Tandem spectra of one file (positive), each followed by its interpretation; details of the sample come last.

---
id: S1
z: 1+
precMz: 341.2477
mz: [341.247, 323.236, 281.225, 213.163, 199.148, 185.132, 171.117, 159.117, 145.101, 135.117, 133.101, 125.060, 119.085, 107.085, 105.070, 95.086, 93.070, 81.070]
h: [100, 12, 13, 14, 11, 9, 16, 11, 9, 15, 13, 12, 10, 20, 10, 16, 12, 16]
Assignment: Composition C23H33O2+; not identified further. Class: Steroids and steroid derivatives. (p = 1.00). Eluted at 273 s.
Peak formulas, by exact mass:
81.070: C6H9+
93.070: C7H9+
95.086: C7H11+
105.070: C8H9+
107.085: C8H11+
119.085: C9H11+
125.060: C7H9O2+
133.101: C10H13+
135.117: C10H15+
145.101: C11H13+
159.117: C12H15+
171.117: C13H15+
185.132: C14H17+
199.148: C15H19+
213.163: C16H21+
323.236: C23H31O+ loss of H2O
341.247: C23H33O2+ (precursor)

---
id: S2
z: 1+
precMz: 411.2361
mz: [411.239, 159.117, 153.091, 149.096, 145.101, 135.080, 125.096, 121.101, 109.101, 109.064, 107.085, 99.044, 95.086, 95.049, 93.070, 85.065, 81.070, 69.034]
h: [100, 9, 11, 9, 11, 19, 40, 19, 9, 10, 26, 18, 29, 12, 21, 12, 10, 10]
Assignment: Composition C22H35O7+; not identified further. This ion alone may not settle the call. (p = 0.91). Eluted at 268 s.
Peak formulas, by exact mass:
69.034: C4H5O+
81.070: C6H9+
85.065: C5H9O+
93.070: C7H9+
95.049: C6H7O+
95.086: C7H11+
99.044: C5H7O2+
107.085: C8H11+
109.064: C7H9O+
109.101: C8H13+
121.101: C9H13+
125.096: C8H13O+
135.080: C9H11O+
145.101: C11H13+
149.096: C10H13O+
153.091: C9H13O2+
159.117: C12H15+
411.239: C22H35O7+ (precursor)

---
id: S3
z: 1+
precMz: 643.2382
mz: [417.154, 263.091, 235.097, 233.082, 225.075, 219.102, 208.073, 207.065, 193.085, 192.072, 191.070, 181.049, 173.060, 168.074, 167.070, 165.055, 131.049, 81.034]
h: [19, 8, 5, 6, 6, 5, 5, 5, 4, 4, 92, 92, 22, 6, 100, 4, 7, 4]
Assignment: C33H39O13+; most likely C33H38O13 as [M+H]+. No structure assigned. Class: Furanoid lignans. (p = 0.87). Eluted at 255 s.
Peak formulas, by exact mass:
81.034: C5H5O+
131.049: C9H7O+
165.055: C9H9O3+
167.070: C9H11O3+
173.060: C11H9O2+
181.049: C9H9O4+
191.070: C11H11O3+
193.085: C11H13O3+
207.065: C11H11O4+
219.102: C13H15O3+
225.075: C11H13O5+
233.082: C13H13O4+
235.097: C13H15O4+
263.091: C14H15O5+
417.154: C22H25O8+

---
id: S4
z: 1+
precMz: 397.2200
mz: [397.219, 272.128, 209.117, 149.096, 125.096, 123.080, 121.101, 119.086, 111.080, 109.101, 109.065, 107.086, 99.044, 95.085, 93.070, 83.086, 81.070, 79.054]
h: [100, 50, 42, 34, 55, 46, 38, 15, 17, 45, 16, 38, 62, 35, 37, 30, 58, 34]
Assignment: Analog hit: Sterebin A | CC(=O)C=CC1C(C)(O)C(O)C(O)C2C(C)(C)CCCC21C | [M+H]+ | delta +86.0004 | +C3H2O3. Likely C21H32O7, observed as [M+H]+. The link is tentative. Eluted at 270 s.
Peak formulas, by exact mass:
79.054: C6H7+
81.070: C6H9+
83.086: C6H11+
93.070: C7H9+
95.085: C7H11+
99.044: C5H7O2+
107.086: C8H11+
109.065: C7H9O+
109.101: C8H13+
111.080: C7H11O+
119.086: C9H11+
121.101: C9H13+
123.080: C8H11O+
125.096: C8H13O+
149.096: C10H13O+
209.117: C12H17O3+
397.219: C21H33O7+ (precursor)

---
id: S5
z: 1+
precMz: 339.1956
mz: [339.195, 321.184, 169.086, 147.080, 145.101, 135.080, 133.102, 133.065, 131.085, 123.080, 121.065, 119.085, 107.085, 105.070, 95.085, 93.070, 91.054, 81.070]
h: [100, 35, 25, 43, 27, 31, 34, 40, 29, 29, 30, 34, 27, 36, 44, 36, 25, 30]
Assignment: Tentative composition C22H27O3+. (p = 0.66). Eluted at 263 s.
Peak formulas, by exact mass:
81.070: C6H9+
91.054: C7H7+
93.070: C7H9+
95.085: C7H11+
105.070: C8H9+
107.085: C8H11+
119.085: C9H11+
121.065: C8H9O+
123.080: C8H11O+
131.085: C10H11+
133.065: C9H9O+
133.102: C10H13+
135.080: C9H11O+
145.101: C11H13+
147.080: C10H11O+
169.086: C9H13O3+
321.184: C22H25O2+ loss of H2O
339.195: C22H27O3+ (precursor)

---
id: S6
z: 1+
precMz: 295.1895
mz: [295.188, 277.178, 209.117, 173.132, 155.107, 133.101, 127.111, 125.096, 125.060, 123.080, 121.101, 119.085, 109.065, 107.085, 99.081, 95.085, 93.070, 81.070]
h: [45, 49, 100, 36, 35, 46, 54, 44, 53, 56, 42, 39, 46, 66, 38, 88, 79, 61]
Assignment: C17H27O4+; most likely C17H26O4 as [M+H]+. No structure assigned. (p = 0.83). Eluted at 272 s.
Peak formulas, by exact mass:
81.070: C6H9+
93.070: C7H9+
95.085: C7H11+
99.081: C6H11O+
107.085: C8H11+
109.065: C7H9O+
119.085: C9H11+
121.101: C9H13+
123.080: C8H11O+
125.060: C7H9O2+
125.096: C8H13O+
127.111: C8H15O+
133.101: C10H13+
155.107: C9H15O2+
173.132: C13H17+
209.117: C12H17O3+ loss of C5H10O
295.188: C17H27O4+ (precursor)

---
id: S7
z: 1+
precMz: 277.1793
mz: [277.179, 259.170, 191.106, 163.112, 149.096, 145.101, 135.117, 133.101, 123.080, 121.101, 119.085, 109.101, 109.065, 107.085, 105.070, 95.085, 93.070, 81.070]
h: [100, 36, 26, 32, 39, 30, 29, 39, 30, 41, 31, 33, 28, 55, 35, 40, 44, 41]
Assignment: Composition C17H25O3+; not identified further. (p = 0.99). Eluted at 254 s.
Peak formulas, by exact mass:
81.070: C6H9+
93.070: C7H9+
95.085: C7H11+
105.070: C8H9+
107.085: C8H11+
109.065: C7H9O+
109.101: C8H13+
119.085: C9H11+
121.101: C9H13+
123.080: C8H11O+
133.101: C10H13+
135.117: C10H15+
145.101: C11H13+
149.096: C10H13O+
163.112: C11H15O+
191.106: C12H15O2+ loss of C5H10O
259.170: C17H23O2+ loss of H2O
277.179: C17H25O3+ (precursor)

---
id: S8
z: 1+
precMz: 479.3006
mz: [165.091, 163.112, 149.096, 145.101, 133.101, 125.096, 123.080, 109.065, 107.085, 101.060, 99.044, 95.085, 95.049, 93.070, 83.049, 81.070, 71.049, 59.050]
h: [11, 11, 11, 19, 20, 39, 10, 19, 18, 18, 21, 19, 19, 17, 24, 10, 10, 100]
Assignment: Composition C27H43O7+; not identified further. (p = 0.93). Eluted at 270 s.
Peak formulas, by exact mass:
59.050: C3H7O+
71.049: C4H7O+
81.070: C6H9+
83.049: C5H7O+
93.070: C7H9+
95.049: C6H7O+
95.085: C7H11+
99.044: C5H7O2+
101.060: C5H9O2+
107.085: C8H11+
109.065: C7H9O+
123.080: C8H11O+
125.096: C8H13O+
133.101: C10H13+
145.101: C11H13+
149.096: C10H13O+
163.112: C11H15O+
165.091: C10H13O2+

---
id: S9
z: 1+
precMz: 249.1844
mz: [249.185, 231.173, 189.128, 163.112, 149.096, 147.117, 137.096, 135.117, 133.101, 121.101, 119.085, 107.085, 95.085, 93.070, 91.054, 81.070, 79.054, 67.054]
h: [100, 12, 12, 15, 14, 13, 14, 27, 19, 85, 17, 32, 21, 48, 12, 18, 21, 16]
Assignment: Composition C16H25O2+; not identified further. (p = 1.00). Eluted at 267 s.
Peak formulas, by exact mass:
67.054: C5H7+
79.054: C6H7+
81.070: C6H9+
91.054: C7H7+
93.070: C7H9+
95.085: C7H11+
107.085: C8H11+
119.085: C9H11+
121.101: C9H13+
133.101: C10H13+
135.117: C10H15+
137.096: C9H13O+
147.117: C11H15+
149.096: C10H13O+
163.112: C11H15O+ loss of C5H10O
189.128: C13H17O+ loss of C3H8O
249.185: C16H25O2+ (precursor)

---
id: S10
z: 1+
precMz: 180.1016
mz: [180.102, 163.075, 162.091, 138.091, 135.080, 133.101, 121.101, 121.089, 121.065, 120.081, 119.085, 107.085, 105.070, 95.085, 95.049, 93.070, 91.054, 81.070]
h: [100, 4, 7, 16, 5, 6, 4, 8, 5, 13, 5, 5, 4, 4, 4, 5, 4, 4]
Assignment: Composition C10H14NO2+; not identified further. Possibly formed in the source. (p = 0.99). Eluted at 257 s.
Peak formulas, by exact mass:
81.070: C6H9+ loss of C4H5NO2
91.054: C7H7+ loss of C3H7NO2
93.070: C7H9+ loss of C3H5NO2
95.049: C6H7O+ loss of C4H7NO
95.085: C7H11+ loss of C3H3NO2
105.070: C8H9+ loss of C2H5NO2
107.085: C8H11+ loss of C2H3NO2
119.085: C9H11+ loss of CH3NO2
120.081: C8H10N+ loss of C2H4O2
121.065: C8H9O+ loss of C2H5NO
121.089: C8H11N+•
121.101: C9H13+ loss of CHNO2
135.080: C9H11O+ loss of CH3NO
138.091: C8H12NO+ loss of C2H2O
162.091: C10H12NO+ loss of H2O
163.075: C10H11O2+ loss of NH3
180.102: C10H14NO2+ (precursor)

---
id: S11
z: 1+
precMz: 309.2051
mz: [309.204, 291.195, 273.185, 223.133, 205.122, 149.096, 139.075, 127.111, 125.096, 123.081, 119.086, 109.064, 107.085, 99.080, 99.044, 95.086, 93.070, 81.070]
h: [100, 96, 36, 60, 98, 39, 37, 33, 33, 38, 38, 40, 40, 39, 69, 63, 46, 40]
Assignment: Composition C18H29O4+; not identified further. (p = 0.99). Eluted at 259 s.
Peak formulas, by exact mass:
81.070: C6H9+
93.070: C7H9+
95.086: C7H11+
99.044: C5H7O2+
99.080: C6H11O+
107.085: C8H11+
109.064: C7H9O+
119.086: C9H11+
123.081: C8H11O+
125.096: C8H13O+
127.111: C8H15O+
139.075: C8H11O2+
149.096: C10H13O+
205.122: C13H17O2+
223.133: C13H19O3+ loss of C5H10O
273.185: C18H25O2+ loss of 2 H2O
291.195: C18H27O3+ loss of H2O
309.204: C18H29O4+ (precursor)

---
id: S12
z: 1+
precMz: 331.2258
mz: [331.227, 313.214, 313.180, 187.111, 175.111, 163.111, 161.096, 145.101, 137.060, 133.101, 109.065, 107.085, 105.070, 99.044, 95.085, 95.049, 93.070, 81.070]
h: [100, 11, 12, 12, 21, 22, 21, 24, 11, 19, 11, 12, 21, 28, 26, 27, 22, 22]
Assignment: Composition C21H31O3+; not identified further. (p = 1.00). Eluted at 276 s.
Peak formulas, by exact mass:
81.070: C6H9+
93.070: C7H9+
95.049: C6H7O+
95.085: C7H11+
99.044: C5H7O2+
105.070: C8H9+
107.085: C8H11+
109.065: C7H9O+
133.101: C10H13+
137.060: C8H9O2+
145.101: C11H13+
161.096: C11H13O+
163.111: C11H15O+
175.111: C12H15O+
187.111: C13H15O+
331.227: C21H31O3+ (precursor)

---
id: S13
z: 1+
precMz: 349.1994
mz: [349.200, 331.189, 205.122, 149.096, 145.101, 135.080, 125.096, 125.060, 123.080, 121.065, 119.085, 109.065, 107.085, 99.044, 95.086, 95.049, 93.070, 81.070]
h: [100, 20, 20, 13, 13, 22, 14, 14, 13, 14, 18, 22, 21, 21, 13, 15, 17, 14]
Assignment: Composition C20H29O5+; not identified further. (p = 0.99). Eluted at 270 s.
Peak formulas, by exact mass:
81.070: C6H9+
93.070: C7H9+
95.049: C6H7O+
95.086: C7H11+
99.044: C5H7O2+
107.085: C8H11+
109.065: C7H9O+
119.085: C9H11+
121.065: C8H9O+
123.080: C8H11O+
125.060: C7H9O2+
125.096: C8H13O+
135.080: C9H11O+
145.101: C11H13+
149.096: C10H13O+
205.122: C13H17O2+
331.189: C20H27O4+ loss of H2O
349.200: C20H29O5+ (precursor)

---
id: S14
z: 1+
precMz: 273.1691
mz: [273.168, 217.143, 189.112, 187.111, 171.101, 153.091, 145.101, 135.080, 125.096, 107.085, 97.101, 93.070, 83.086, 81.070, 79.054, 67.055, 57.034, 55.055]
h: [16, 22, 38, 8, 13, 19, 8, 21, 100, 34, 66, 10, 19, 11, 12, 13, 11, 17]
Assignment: C14H25O5+; most likely C14H24O5 as [M+H]+. No structure assigned. (p = 0.82). Eluted at 254 s.
Peak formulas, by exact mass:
55.055: C4H7+
57.034: C3H5O+
67.055: C5H7+
79.054: C6H7+
81.070: C6H9+
83.086: C6H11+
93.070: C7H9+
97.101: C7H13+
107.085: C8H11+
125.096: C8H13O+
135.080: C9H11O+
145.101: C11H13+
153.091: C9H13O2+
171.101: C9H15O3+
187.111: C13H15O+ loss of CH10O4
189.112: C9H17O4+ loss of C5H8O
217.143: C11H21O4+ loss of C3H4O
273.168: C14H25O5+ (precursor)

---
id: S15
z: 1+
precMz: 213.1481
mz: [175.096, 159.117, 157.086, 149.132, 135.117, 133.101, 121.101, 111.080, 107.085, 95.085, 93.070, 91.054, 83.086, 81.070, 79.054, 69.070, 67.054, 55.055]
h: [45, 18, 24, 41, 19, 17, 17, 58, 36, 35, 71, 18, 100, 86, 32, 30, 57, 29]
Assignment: Composition C12H21O3+; not identified further. (p = 1.00). Eluted at 264 s.
Peak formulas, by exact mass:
55.055: C4H7+
67.054: C5H7+
69.070: C5H9+
79.054: C6H7+
81.070: C6H9+
83.086: C6H11+
91.054: C7H7+
93.070: C7H9+
95.085: C7H11+
107.085: C8H11+
111.080: C7H11O+
121.101: C9H13+ loss of C3H8O3
133.101: C10H13+ loss of C2H8O3
135.117: C10H15+ loss of C2H6O3
149.132: C11H17+ loss of CH2O2 + H2O
157.086: C8H13O3+ loss of C4H8
159.117: C12H15+ loss of 3 H2O

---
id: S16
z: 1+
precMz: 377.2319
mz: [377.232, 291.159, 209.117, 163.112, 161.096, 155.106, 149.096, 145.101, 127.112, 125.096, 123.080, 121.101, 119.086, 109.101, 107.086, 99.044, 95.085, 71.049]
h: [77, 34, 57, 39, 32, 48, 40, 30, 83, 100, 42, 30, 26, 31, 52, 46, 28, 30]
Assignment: Tentative composition C22H33O5+. (p = 0.84). Eluted at 258 s.
Peak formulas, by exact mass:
71.049: C4H7O+
95.085: C7H11+
99.044: C5H7O2+
107.086: C8H11+
109.101: C8H13+
119.086: C9H11+
121.101: C9H13+
123.080: C8H11O+
125.096: C8H13O+
127.112: C8H15O+
145.101: C11H13+
149.096: C10H13O+
155.106: C9H15O2+
161.096: C11H13O+
163.112: C11H15O+
209.117: C12H17O3+
291.159: C17H23O4+ loss of C5H10O
377.232: C22H33O5+ (precursor)

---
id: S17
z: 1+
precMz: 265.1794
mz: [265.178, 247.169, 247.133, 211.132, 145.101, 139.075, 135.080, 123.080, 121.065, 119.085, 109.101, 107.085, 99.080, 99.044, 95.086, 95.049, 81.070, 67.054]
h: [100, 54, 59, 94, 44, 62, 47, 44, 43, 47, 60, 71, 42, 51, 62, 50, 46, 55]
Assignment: Composition C16H25O3+; not identified further. (p = 0.98). Eluted at 275 s.
Peak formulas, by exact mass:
67.054: C5H7+
81.070: C6H9+
95.049: C6H7O+
95.086: C7H11+
99.044: C5H7O2+
99.080: C6H11O+
107.085: C8H11+
109.101: C8H13+
119.085: C9H11+
121.065: C8H9O+
123.080: C8H11O+
135.080: C9H11O+
139.075: C8H11O2+
145.101: C11H13+
211.132: C12H19O3+ loss of C4H6
247.169: C16H23O2+ loss of H2O
265.178: C16H25O3+ (precursor)

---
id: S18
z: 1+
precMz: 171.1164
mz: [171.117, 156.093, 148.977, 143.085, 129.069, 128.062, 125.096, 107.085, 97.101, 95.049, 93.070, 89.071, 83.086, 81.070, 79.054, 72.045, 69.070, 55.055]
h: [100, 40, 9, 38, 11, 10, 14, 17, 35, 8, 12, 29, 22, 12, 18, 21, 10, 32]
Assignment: Composition C13H15+; not identified further. (p = 0.95). Eluted at 256 s.
Peak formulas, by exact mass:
55.055: C4H7+
69.070: C5H9+
79.054: C6H7+ loss of C7H8
81.070: C6H9+ loss of C7H6
83.086: C6H11+ loss of C7H4
93.070: C7H9+ loss of C6H6
107.085: C8H11+ loss of C5H4
128.062: C10H8+•
129.069: C10H9+ loss of C3H6
143.085: C11H11+ loss of C2H4
156.093: C12H12+•
171.117: C13H15+ (precursor)

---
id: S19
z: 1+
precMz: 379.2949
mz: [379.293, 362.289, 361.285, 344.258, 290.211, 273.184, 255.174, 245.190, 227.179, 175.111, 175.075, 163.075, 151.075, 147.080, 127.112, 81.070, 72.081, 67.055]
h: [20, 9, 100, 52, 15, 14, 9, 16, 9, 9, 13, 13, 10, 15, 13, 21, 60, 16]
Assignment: Composition C22H39N2O3+; not identified further. (p = 1.00). Eluted at 274 s.
Peak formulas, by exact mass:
67.055: C5H7+
72.081: C4H10N+
81.070: C6H9+
127.112: C8H15O+
147.080: C10H11O+
151.075: C9H11O2+
163.075: C10H11O2+
175.075: C11H11O2+
175.111: C12H15O+
245.190: C17H25O+
290.211: C18H28NO2+ loss of C4H11NO
344.258: C22H34NO2+ loss of H2O + NH3
361.285: C22H37N2O2+ loss of H2O
379.293: C22H39N2O3+ (precursor)

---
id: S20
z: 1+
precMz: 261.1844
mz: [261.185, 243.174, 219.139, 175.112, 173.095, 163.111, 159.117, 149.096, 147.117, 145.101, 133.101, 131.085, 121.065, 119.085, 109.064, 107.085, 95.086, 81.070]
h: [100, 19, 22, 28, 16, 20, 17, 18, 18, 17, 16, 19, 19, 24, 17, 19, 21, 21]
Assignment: Composition C17H25O2+; not identified further. (p = 1.00). Eluted at 271 s.
Peak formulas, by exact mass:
81.070: C6H9+
95.086: C7H11+
107.085: C8H11+
109.064: C7H9O+
119.085: C9H11+
121.065: C8H9O+
131.085: C10H11+
133.101: C10H13+
145.101: C11H13+
147.117: C11H15+
149.096: C10H13O+
159.117: C12H15+
163.111: C11H15O+ loss of C6H10O
173.095: C12H13O+ loss of C5H12O
175.112: C12H15O+ loss of C5H10O
219.139: C14H19O2+ loss of C3H6
243.174: C17H23O+ loss of H2O
261.185: C17H25O2+ (precursor)

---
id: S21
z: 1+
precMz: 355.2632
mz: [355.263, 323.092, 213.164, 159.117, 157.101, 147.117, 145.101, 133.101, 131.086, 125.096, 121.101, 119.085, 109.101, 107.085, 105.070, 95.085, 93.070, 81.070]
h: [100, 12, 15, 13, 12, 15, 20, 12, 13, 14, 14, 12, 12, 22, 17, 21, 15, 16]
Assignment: Composition C24H35O2+; not identified further. Class: Steroids and steroid derivatives. (p = 1.00). Eluted at 259 s.
Peak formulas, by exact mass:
81.070: C6H9+
93.070: C7H9+
95.085: C7H11+
105.070: C8H9+
107.085: C8H11+
109.101: C8H13+
119.085: C9H11+
121.101: C9H13+
125.096: C8H13O+
131.086: C10H11+
133.101: C10H13+
145.101: C11H13+
147.117: C11H15+
157.101: C12H13+
159.117: C12H15+
213.164: C16H21+
355.263: C24H35O2+ (precursor)
Possible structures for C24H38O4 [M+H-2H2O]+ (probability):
16% Apocholic acid, CC(CCC(=O)O)C1CCC2=C3CCC4CC(O)CCC4(C)C3CC(O)C21C
11% CC(CCC(=O)O)C1CCC2C3C(O)CC4CCC=CC4(C)C3CC(O)C12C
73% none of these

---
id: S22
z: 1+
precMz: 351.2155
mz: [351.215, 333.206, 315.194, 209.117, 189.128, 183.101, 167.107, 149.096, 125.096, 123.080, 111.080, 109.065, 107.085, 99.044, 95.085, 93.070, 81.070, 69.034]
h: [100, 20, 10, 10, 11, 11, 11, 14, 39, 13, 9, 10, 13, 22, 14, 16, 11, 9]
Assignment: Composition C20H31O5+; not identified further. (p = 0.95). Eluted at 260 s.
Peak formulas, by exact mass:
69.034: C4H5O+
81.070: C6H9+
93.070: C7H9+
95.085: C7H11+
99.044: C5H7O2+
107.085: C8H11+
109.065: C7H9O+
111.080: C7H11O+
123.080: C8H11O+
125.096: C8H13O+
149.096: C10H13O+
167.107: C10H15O2+
183.101: C10H15O3+
189.128: C13H17O+
209.117: C12H17O3+
333.206: C20H29O4+ loss of H2O
351.215: C20H31O5+ (precursor)

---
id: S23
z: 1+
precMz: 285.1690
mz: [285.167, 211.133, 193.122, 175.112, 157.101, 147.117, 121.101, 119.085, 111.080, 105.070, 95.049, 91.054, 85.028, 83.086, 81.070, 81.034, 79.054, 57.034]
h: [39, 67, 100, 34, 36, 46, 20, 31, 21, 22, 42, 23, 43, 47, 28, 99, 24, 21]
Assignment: Composition C15H25O5+; not identified further. Class: Fatty Acyls. (p = 1.00). Eluted at 267 s.
Peak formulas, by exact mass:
57.034: C3H5O+
79.054: C6H7+
81.034: C5H5O+
81.070: C6H9+
83.086: C6H11+
85.028: C4H5O2+
91.054: C7H7+
95.049: C6H7O+
105.070: C8H9+
111.080: C7H11O+
119.085: C9H11+
121.101: C9H13+
147.117: C11H15+
157.101: C12H13+
175.112: C12H15O+
193.122: C12H17O2+ loss of C3H8O3
211.133: C12H19O3+ loss of C3H6O2
285.167: C15H25O5+ (precursor)

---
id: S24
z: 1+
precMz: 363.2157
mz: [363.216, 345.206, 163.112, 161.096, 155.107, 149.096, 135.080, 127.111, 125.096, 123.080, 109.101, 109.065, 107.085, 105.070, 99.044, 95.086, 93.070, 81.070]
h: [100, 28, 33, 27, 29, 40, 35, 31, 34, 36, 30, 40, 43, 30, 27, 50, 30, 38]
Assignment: Tentative composition C21H31O5+. (p = 0.74). Eluted at 261 s.
Peak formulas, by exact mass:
81.070: C6H9+
93.070: C7H9+
95.086: C7H11+
99.044: C5H7O2+
105.070: C8H9+
107.085: C8H11+
109.065: C7H9O+
109.101: C8H13+
123.080: C8H11O+
125.096: C8H13O+
127.111: C8H15O+
135.080: C9H11O+
149.096: C10H13O+
155.107: C9H15O2+
161.096: C11H13O+
163.112: C11H15O+
345.206: C21H29O4+ loss of H2O
363.216: C21H31O5+ (precursor)

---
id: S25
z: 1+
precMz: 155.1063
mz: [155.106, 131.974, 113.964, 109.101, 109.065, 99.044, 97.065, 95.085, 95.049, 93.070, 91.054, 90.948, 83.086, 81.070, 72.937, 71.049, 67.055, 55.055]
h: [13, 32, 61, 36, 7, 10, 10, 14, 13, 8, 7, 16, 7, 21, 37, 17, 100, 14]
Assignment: Composition C9H15O2+; not identified further. (p = 1.00) May be an in-source fragment of S24. Eluted at 264 s.
Peak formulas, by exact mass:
55.055: C4H7+
67.055: C5H7+ loss of C4H8O2
71.049: C4H7O+ loss of C5H8O
81.070: C6H9+ loss of C3H6O2
83.086: C6H11+ loss of C3H4O2
91.054: C7H7+ loss of C2H8O2
93.070: C7H9+ loss of C2H6O2
95.049: C6H7O+ loss of C3H8O
95.085: C7H11+ loss of C2H4O2
97.065: C6H9O+ loss of C3H6O
99.044: C5H7O2+ loss of C4H8
109.065: C7H9O+ loss of C2H6O
109.101: C8H13+ loss of CH2O2
155.106: C9H15O2+ (precursor)

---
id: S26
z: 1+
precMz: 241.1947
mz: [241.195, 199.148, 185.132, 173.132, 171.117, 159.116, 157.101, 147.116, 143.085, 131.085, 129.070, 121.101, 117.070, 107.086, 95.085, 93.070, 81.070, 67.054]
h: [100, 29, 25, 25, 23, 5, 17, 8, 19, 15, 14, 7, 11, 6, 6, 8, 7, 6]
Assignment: Composition C18H25+; not identified further. (p = 0.99). Eluted at 264 s.
Peak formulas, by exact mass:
67.054: C5H7+
81.070: C6H9+
93.070: C7H9+
95.085: C7H11+
107.086: C8H11+
117.070: C9H9+
121.101: C9H13+
129.070: C10H9+
131.085: C10H11+
143.085: C11H11+ loss of C7H14
147.116: C11H15+ loss of C7H10
157.101: C12H13+ loss of C6H12
159.116: C12H15+ loss of C6H10
171.117: C13H15+ loss of C5H10
173.132: C13H17+ loss of C5H8
185.132: C14H17+ loss of C4H8
199.148: C15H19+ loss of C3H6
241.195: C18H25+ (precursor)

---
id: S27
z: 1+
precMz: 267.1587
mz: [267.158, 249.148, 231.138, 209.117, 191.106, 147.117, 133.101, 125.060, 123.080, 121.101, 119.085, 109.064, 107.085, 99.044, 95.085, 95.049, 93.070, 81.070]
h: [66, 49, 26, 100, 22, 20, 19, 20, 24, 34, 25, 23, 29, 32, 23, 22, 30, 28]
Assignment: Composition C15H23O4+; not identified further. (p = 1.00). Eluted at 269 s.
Peak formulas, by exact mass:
81.070: C6H9+
93.070: C7H9+
95.049: C6H7O+
95.085: C7H11+
99.044: C5H7O2+
107.085: C8H11+
109.064: C7H9O+
119.085: C9H11+
121.101: C9H13+
123.080: C8H11O+
125.060: C7H9O2+
133.101: C10H13+
147.117: C11H15+
191.106: C12H15O2+ loss of C3H8O2
209.117: C12H17O3+ loss of C3H6O
231.138: C15H19O2+ loss of 2 H2O
249.148: C15H21O3+ loss of H2O
267.158: C15H23O4+ (precursor)

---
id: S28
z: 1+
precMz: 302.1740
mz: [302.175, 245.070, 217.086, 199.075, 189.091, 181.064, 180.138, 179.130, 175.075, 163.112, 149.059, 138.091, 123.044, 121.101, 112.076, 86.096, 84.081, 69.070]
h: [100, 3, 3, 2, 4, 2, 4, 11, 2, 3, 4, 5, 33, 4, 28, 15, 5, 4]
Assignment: C18H24NO3+; most likely C18H23NO3 as [M+H]+. No structure assigned. (p = 0.92). Eluted at 273 s.
Peak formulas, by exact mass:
69.070: C5H9+
84.081: C5H10N+
86.096: C5H12N+
112.076: C6H10NO+
121.101: C9H13+
123.044: C7H7O2+
138.091: C8H12NO+
149.059: C9H9O2+
163.112: C11H15O+
175.075: C11H11O2+
179.130: C11H17NO+•
180.138: C11H18NO+
189.091: C12H13O2+
199.075: C13H11O2+
217.086: C13H13O3+ loss of C5H11N
302.175: C18H24NO3+ (precursor)
Possible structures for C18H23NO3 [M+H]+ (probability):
19% O=C(C=CC=CCCc1ccc(O)c(O)c1)N1CCCCC1 (in silico)
81% none of these

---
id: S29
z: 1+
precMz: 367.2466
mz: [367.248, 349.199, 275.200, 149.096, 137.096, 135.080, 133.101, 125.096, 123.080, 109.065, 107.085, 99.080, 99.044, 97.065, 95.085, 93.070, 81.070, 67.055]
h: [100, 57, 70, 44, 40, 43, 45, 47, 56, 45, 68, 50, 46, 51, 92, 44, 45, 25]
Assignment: Composition C21H35O5+; not identified further. (p = 0.99). Eluted at 255 s.
Peak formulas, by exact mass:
67.055: C5H7+
81.070: C6H9+
93.070: C7H9+
95.085: C7H11+
97.065: C6H9O+
99.044: C5H7O2+
99.080: C6H11O+
107.085: C8H11+
109.065: C7H9O+
123.080: C8H11O+
125.096: C8H13O+
133.101: C10H13+
135.080: C9H11O+
137.096: C9H13O+
149.096: C10H13O+
275.200: C18H27O2+ loss of C3H8O3
367.248: C21H35O5+ (precursor)

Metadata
Source: Homo sapiens
Instrument: Q Exactive
Extract: ethanol-water (9:1)
Time: visit 2
Treatment: sleep restriction/sleep loss
Method: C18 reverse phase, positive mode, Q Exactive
Material: stool
Study: ONR Primary - Stool
Repository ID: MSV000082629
